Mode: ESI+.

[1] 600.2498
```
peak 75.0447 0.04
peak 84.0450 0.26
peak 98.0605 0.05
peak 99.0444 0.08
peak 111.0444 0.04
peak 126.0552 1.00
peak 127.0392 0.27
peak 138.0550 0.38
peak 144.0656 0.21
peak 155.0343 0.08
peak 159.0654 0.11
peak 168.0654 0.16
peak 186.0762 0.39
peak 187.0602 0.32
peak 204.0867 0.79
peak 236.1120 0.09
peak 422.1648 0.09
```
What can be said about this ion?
Likely formula C24H41NO16 ([M+H]+, ion C24H42NO16+). (p = 0.99). RT = 1.9 min.
Peak formulas, by exact mass: 75.0447 C3H7O2+; 84.0450 C4H6NO+; 98.0605 C5H8NO+; 99.0444 C5H7O2+; 111.0444 C6H7O2+; 126.0552 C6H8NO2+; 127.0392 C6H7O3+; 138.0550 C7H8NO2+; 144.0656 C6H10NO3+; 155.0343 C7H7O4+; 159.0654 C7H11O4+; 168.0654 C8H10NO3+; 186.0762 C8H12NO4+; 187.0602 C8H11O5+; 204.0867 C8H14NO5+

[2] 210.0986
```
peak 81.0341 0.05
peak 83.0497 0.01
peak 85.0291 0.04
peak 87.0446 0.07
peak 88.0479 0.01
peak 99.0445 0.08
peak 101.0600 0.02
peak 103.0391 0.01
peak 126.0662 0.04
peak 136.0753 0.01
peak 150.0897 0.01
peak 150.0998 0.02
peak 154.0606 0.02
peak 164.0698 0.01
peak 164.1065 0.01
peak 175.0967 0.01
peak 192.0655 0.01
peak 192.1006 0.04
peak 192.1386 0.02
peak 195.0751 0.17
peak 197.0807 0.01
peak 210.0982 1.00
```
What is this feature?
Likely formula C8H11N5O2 ([M+H]+, ion C8H12N5O2+). (p = 0.92). RT = 1.6 min.
Peak formulas, by exact mass: 81.0341 C5H5O+; 83.0497 C5H7O+; 85.0291 C4H5O2+; 87.0446 C4H7O2+; 99.0445 C5H7O2+; 101.0600 C5H9O2+; 126.0662 C5H8N3O+; 154.0606 C6H8N3O2+; 195.0751 C7H9N5O2+•; 210.0982 C8H12N5O2+ (precursor)

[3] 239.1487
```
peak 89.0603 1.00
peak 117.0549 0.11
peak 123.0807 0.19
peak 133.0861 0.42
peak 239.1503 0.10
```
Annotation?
Composition C10H23O6+; not identified further. May be an in-source fragment. (p = 1.00). RT = 1.5 min.
Peak formulas, by exact mass: 89.0603 C4H9O2+; 117.0549 C5H9O3+; 239.1503 C10H23O6+ (precursor)

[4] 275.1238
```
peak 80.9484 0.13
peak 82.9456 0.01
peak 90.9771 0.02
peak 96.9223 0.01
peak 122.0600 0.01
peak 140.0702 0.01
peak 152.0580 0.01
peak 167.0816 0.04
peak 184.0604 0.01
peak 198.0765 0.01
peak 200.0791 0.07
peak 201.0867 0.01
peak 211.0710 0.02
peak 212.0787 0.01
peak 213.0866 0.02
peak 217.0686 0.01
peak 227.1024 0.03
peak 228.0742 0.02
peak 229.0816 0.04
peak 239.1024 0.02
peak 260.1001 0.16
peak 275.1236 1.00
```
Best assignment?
Likely formula C11H18N2O6 ([M+H]+, ion C11H19N2O6+). (p = 0.92). RT = 0.9 min.
Possible structures for C11H18N2O6 [M+H]+ (probability): Palythine-serine, COC1=C(NC(CO)C(=O)O)CC(O)(CO)CC1=N, p=30%; COC1=C(NCO)CC(O)(CO)CC1=NCC(=O)O (in silico), p=3%; not listed, p=67%
Peak formulas, by exact mass: 122.0600 C7H8NO+; 140.0702 C7H10NO2+; 167.0816 C8H11N2O2+; 184.0604 C8H10NO4+; 198.0765 C9H12NO4+; 200.0791 C8H12N2O4+•; 201.0867 C8H13N2O4+; 211.0710 C9H11N2O4+; 213.0866 C9H13N2O4+; 227.1024 C10H15N2O4+; 228.0742 C9H12N2O5+•; 229.0816 C9H13N2O5+; 239.1024 C11H15N2O4+; 260.1001 C10H16N2O6+•; 275.1236 C11H19N2O6+ (precursor)

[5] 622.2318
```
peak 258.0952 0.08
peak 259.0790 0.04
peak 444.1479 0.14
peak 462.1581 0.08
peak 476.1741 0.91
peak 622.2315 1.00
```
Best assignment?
Likely formula C24H41NO16 ([M+Na]+, ion C24H41NNaO16+). (p = 0.97). RT = 2.0 min.
Peak formulas, by exact mass: 258.0952 C9H17NNaO6+; 259.0790 C9H16NaO7+; 444.1479 C17H27NNaO11+; 462.1581 C17H29NNaO12+; 476.1741 C18H31NNaO12+; 622.2315 C24H41NNaO16+ (precursor)

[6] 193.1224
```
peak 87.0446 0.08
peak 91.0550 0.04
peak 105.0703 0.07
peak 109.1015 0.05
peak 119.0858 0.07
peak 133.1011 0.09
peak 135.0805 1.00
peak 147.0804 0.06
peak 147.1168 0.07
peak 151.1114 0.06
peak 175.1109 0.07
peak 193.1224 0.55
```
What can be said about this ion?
Composition C12H17O2+; not identified further. (p = 1.00). RT = 1.4 min.
Peak formulas, by exact mass: 87.0446 C4H7O2+; 91.0550 C7H7+; 105.0703 C8H9+; 109.1015 C8H13+; 119.0858 C9H11+; 147.0804 C10H11O+; 147.1168 C11H15+; 151.1114 C10H15O+; 193.1224 C12H17O2+ (precursor)

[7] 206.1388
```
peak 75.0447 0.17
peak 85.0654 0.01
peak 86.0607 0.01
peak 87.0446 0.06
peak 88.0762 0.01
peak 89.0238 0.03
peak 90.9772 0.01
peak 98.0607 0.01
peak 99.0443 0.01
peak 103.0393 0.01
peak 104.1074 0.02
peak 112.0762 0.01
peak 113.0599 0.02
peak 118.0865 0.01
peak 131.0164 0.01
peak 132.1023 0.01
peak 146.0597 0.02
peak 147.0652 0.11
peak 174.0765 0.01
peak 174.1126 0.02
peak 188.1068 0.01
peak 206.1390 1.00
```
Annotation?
Composition C9H20NO4+; not identified further. (p = 0.98). RT = 0.9 min.
Peak formulas, by exact mass: 75.0447 C3H7O2+; 85.0654 C5H9O+; 86.0607 C4H8NO+; 87.0446 C4H7O2+; 88.0762 C4H10NO+; 89.0238 C3H5O3+; 98.0607 C5H8NO+; 99.0443 C5H7O2+; 103.0393 C4H7O3+; 104.1074 C5H14NO+; 112.0762 C6H10NO+; 113.0599 C6H9O2+; 118.0865 C5H12NO2+; 132.1023 C6H14NO2+; 147.0652 C6H11O4+; 174.1126 C8H16NO3+; 206.1390 C9H20NO4+ (precursor)

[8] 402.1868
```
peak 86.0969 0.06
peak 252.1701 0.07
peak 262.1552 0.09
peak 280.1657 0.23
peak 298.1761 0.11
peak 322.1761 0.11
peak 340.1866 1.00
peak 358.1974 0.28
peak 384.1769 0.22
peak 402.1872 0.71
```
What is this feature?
Best ion formula, uncertain: C17H28N3O8+. (p = 0.59). RT = 2.1 min.
Peak formulas, by exact mass: 86.0969 C5H12N+; 262.1552 C14H20N3O2+; 280.1657 C14H22N3O3+; 298.1761 C14H24N3O4+; 322.1761 C16H24N3O4+; 340.1866 C16H26N3O5+; 358.1974 C16H28N3O6+; 384.1769 C17H26N3O7+; 402.1872 C17H28N3O8+ (precursor)

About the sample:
Source given for the study: environmental samples
Acquired on: Q Exactive
Extract: PPL solid-phase extraction
Material: seawater dissolved organic matter
Project: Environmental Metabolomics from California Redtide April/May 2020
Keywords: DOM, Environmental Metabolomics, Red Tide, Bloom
